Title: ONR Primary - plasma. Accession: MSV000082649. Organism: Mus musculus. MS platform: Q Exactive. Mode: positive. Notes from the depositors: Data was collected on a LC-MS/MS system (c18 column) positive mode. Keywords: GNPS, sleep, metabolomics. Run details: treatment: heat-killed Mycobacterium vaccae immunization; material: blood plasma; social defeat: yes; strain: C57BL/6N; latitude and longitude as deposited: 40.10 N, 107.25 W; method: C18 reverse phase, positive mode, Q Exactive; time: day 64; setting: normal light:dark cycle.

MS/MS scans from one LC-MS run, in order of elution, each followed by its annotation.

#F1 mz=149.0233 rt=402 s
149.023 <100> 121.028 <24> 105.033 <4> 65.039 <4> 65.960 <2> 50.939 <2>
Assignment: Composition C8H5O3+; not identified further.
Peak assignments: 65.039: C5H5+ (loss of C3O3); 105.033: C7H5O+ (loss of CO2); 121.028: C7H5O2+ (loss of CO); 149.023: C8H5O3+ (precursor)

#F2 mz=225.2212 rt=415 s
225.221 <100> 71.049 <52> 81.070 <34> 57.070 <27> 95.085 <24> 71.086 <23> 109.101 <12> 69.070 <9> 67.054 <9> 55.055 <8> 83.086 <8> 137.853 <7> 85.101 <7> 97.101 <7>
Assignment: Composition C15H29O+; not identified further.
Peak assignments: 55.055: C4H7+ (loss of C11H22O); 57.070: C4H9+ (loss of C11H20O); 67.054: C5H7+ (loss of C10H22O); 69.070: C5H9+ (loss of C10H20O); 71.049: C4H7O+ (loss of C11H22); 71.086: C5H11+ (loss of C10H18O); 81.070: C6H9+ (loss of C9H20O); 83.086: C6H11+ (loss of C9H18O); 85.101: C6H13+ (loss of C9H16O); 95.085: C7H11+ (loss of C8H18O); 97.101: C7H13+ (loss of C8H16O); 109.101: C8H13+ (loss of C7H16O); 225.221: C15H29O+ (precursor)

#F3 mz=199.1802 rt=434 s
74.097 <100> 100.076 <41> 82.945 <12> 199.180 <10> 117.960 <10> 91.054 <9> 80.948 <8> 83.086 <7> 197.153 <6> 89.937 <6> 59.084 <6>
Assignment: Likely formula C11H22N2O ([M+H]+, ion C11H23N2O+). Class: Organic carbonic acids and derivatives.
Peak assignments: 74.097: C4H12N+ (loss of C7H11NO); 83.086: C6H11+ (loss of C5H12N2O); 91.054: C7H7+ (loss of C4H16N2O); 100.076: C5H10NO+ (loss of C6H13N); 199.180: C11H23N2O+ (precursor)
Chance of each structure for C11H22N2O [M+H]+: 3-cyclohexyl-1,1-diethylurea, CCN(CC)C(=O)NC1CCCCC1 (27%); not listed (73%)

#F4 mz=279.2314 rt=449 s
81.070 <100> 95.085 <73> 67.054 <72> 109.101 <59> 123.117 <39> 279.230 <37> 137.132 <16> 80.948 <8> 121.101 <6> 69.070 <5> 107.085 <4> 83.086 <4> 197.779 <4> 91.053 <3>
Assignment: Composition C18H31O2+; not identified further. Class: Fatty Acyls.
Peak assignments: 67.054: C5H7+; 69.070: C5H9+; 81.070: C6H9+ (loss of C12H22O2); 83.086: C6H11+ (loss of C12H20O2); 95.085: C7H11+ (loss of C11H20O2); 107.085: C8H11+ (loss of C10H20O2); 109.101: C8H13+ (loss of C10H18O2); 121.101: C9H13+ (loss of C9H18O2); 123.117: C9H15+ (loss of C9H16O2); 137.132: C10H17+ (loss of C8H14O2); 279.230: C18H31O2+ (precursor)

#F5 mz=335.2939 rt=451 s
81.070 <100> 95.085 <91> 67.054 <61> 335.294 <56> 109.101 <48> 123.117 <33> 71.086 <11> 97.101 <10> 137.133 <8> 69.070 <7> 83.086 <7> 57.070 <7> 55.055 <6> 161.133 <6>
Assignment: Composition C22H39O2+; not identified further. Class: Fatty Acyls.
Peak assignments: 55.055: C4H7+; 57.070: C4H9+; 67.054: C5H7+; 69.070: C5H9+; 71.086: C5H11+; 81.070: C6H9+; 83.086: C6H11+; 95.085: C7H11+; 97.101: C7H13+; 109.101: C8H13+; 123.117: C9H15+; 137.133: C10H17+ (loss of C12H22O2); 161.133: C12H17+ (loss of C10H22O2); 335.294: C22H39O2+ (precursor)

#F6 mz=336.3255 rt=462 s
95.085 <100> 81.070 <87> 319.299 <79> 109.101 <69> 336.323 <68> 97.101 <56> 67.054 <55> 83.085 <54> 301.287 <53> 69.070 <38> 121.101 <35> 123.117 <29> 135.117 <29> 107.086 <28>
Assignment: Not annotated.

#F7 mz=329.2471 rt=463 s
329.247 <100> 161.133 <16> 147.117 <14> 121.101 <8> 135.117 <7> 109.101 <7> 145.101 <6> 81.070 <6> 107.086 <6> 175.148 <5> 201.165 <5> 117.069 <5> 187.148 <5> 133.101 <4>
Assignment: Composition C22H33O2+; not identified further.
Peak assignments: 81.070: C6H9+; 107.086: C8H11+; 109.101: C8H13+; 117.069: C9H9+; 121.101: C9H13+; 133.101: C10H13+ (loss of C12H20O2); 135.117: C10H15+ (loss of C12H18O2); 145.101: C11H13+ (loss of C11H20O2); 147.117: C11H15+ (loss of C11H18O2); 161.133: C12H17+ (loss of C10H16O2); 175.148: C13H19+ (loss of C9H14O2); 187.148: C14H19+ (loss of C8H14O2); 329.247: C22H33O2+ (precursor)

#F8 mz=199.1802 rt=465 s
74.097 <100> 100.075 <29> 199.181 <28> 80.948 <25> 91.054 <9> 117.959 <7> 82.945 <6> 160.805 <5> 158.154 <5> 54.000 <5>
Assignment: Likely formula C11H22N2O ([M+H]+, ion C11H23N2O+). Class: Organic carbonic acids and derivatives.
Peak assignments: 74.097: C4H12N+ (loss of C7H11NO); 91.054: C7H7+ (loss of C4H16N2O); 100.075: C5H10NO+ (loss of C6H13N); 158.154: C9H20NO+ (loss of C2H3N); 199.181: C11H23N2O+ (precursor)
Chance of each structure for C11H22N2O [M+H]+: 3-cyclohexyl-1,1-diethylurea, CCN(CC)C(=O)NC1CCCCC1 (27%); not listed (73%)

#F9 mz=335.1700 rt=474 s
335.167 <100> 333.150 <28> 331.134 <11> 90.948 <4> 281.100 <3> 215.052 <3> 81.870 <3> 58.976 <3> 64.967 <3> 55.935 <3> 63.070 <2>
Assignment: No confident match or formula.

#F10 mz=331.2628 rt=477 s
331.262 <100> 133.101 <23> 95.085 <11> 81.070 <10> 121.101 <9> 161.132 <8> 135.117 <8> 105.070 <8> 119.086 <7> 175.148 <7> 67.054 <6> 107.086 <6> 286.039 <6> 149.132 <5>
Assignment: Composition C22H35O2+; not identified further. Class: Fatty Acyls.
Peak assignments: 67.054: C5H7+; 81.070: C6H9+; 95.085: C7H11+; 105.070: C8H9+; 107.086: C8H11+; 119.086: C9H11+; 121.101: C9H13+; 133.101: C10H13+ (loss of C12H22O2); 135.117: C10H15+ (loss of C12H20O2); 149.132: C11H17+ (loss of C11H18O2); 161.132: C12H17+ (loss of C10H18O2); 175.148: C13H19+ (loss of C9H16O2); 331.262: C22H35O2+ (precursor)

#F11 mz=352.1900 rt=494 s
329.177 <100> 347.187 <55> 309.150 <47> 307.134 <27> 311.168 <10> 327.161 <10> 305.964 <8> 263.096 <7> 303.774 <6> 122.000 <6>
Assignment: Unassigned.

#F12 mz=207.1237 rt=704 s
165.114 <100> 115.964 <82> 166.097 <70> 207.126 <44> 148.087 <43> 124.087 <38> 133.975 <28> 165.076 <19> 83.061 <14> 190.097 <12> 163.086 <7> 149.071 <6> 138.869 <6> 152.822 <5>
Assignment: Composition C10H15N4O+; not identified further.
Peak assignments: 83.061: C4H7N2+ (loss of C6H8N2O); 124.087: C6H10N3+ (loss of C4H5NO); 148.087: C8H10N3+ (loss of C2H5NO); 149.071: C8H9N2O+ (loss of C2H6N2); 163.086: C9H11N2O+ (loss of CH4N2); 165.076: C7H9N4O+ (loss of C3H6); 165.114: C8H13N4+ (loss of C2H2O); 166.097: C8H12N3O+ (loss of C2H3N); 190.097: C10H12N3O+ (loss of NH3); 207.126: C10H15N4O+ (precursor)

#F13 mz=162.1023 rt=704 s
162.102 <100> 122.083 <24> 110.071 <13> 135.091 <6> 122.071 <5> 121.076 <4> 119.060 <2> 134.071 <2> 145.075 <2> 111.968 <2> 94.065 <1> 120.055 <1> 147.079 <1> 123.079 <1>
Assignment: Composition C9H12N3+; not identified further.
Peak assignments: 94.065: C6H8N+ (loss of C3H4N2); 110.071: C5H8N3+ (loss of C4H4); 119.060: C7H7N2+ (loss of C2H5N); 120.055: C6H6N3+ (loss of C3H6); 121.076: C7H9N2+ (loss of C2H3N); 122.071: C6H8N3+ (loss of C3H4); 122.083: C7H10N2+•; 134.071: C7H8N3+ (loss of C2H4); 135.091: C8H11N2+ (loss of HCN); 145.075: C9H9N2+ (loss of NH3); 162.102: C9H12N3+ (precursor)

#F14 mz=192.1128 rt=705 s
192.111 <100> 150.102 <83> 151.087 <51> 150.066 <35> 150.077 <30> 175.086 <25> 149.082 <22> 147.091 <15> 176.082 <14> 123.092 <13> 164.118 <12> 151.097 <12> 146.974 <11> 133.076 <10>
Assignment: Composition C10H14N3O+; not identified further.
Peak assignments: 123.092: C7H11N2+ (loss of C3H3NO); 133.076: C8H9N2+ (loss of C2H5NO); 147.091: C9H11N2+ (loss of CH3NO); 150.066: C7H8N3O+ (loss of C3H6); 150.102: C8H12N3+ (loss of C2H2O); 151.087: C8H11N2O+ (loss of C2H3N); 164.118: C9H14N3+ (loss of CO); 175.086: C10H11N2O+ (loss of NH3); 176.082: C9H10N3O+ (loss of CH4); 192.111: C10H14N3O+ (precursor)

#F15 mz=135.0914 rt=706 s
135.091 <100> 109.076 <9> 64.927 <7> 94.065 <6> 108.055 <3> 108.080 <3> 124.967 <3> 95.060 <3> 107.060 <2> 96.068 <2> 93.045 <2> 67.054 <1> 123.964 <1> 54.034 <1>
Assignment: Composition C8H11N2+; not identified further.
Peak assignments: 54.034: C3H4N+ (loss of C5H7N); 67.054: C5H7+ (loss of C3H4N2); 93.045: C5H5N2+ (loss of C3H6); 94.065: C6H8N+ (loss of C2H3N); 95.060: C5H7N2+ (loss of C3H4); 107.060: C6H7N2+ (loss of C2H4); 108.080: C7H10N+ (loss of HCN); 109.076: C6H9N2+ (loss of C2H2); 135.091: C8H11N2+ (precursor)

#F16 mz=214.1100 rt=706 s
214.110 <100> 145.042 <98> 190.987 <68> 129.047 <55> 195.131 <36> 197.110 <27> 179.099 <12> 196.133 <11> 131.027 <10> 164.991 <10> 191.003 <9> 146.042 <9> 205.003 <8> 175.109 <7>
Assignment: Not annotated.

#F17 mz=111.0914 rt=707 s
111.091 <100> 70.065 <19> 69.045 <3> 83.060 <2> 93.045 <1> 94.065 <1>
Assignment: Composition C6H11N2+; not identified further.
Peak assignments: 69.045: C3H5N2+ (loss of C3H6); 70.065: C4H8N+ (loss of C2H3N); 83.060: C4H7N2+ (loss of C2H4); 111.091: C6H11N2+ (precursor)

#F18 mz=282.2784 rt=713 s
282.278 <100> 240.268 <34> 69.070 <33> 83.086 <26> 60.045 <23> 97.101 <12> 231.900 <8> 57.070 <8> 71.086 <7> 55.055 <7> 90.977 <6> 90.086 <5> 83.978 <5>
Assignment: Composition C18H36NO+; not identified further.
Peak assignments: 55.055: C4H7+; 57.070: C4H9+; 60.045: C2H6NO+; 69.070: C5H9+; 71.086: C5H11+; 83.086: C6H11+ (loss of C12H25NO); 97.101: C7H13+ (loss of C11H23NO); 240.268: C16H34N+ (loss of C2H2O); 282.278: C18H36NO+ (precursor)
Chance of each structure: N-[(E)-hexadec-2-enyl]acetamide, CCCCCCCCCCCCCC=CCNC(C)=O as [M+H]+ (44%); N-[(2S,3R)-3-hydroxyhexadecan-2-yl]acetamide, CCCCCCCCCCCCCC(O)C(C)NC(C)=O as [M+H-H2O]+ (8%); not listed (48%)
